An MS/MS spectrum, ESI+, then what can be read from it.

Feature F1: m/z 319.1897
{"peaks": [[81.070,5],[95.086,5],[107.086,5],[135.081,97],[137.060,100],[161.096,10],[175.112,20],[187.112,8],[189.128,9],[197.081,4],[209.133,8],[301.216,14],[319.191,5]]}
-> Ion formula C19H27O4+; adduct and structure open. RT 5.2 min.
Peak formulas, by exact mass: 319.191 = C19H27O4+ (precursor) | 209.133 = C16H17+ | 197.081 = C10H13O4+ | 189.128 = C13H17O+ | 187.112 = C13H15O+ | 175.112 = C12H15O+ | 161.096 = C11H13O+ | 137.060 = C8H9O2+ | 135.081 = C9H11O+ | 107.086 = C8H11+ | 95.086 = C7H11+ | 81.070 = C6H9+

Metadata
Sample origin: Rattus norvegicus
MS platform: Q Exactive
Preparation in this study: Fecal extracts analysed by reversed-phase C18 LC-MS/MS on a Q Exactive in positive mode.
Material: feces
Treatment: control diet
Setting: chronic disruption of rhythms
Dataset: ONR Primary - Rat - fecal
Repository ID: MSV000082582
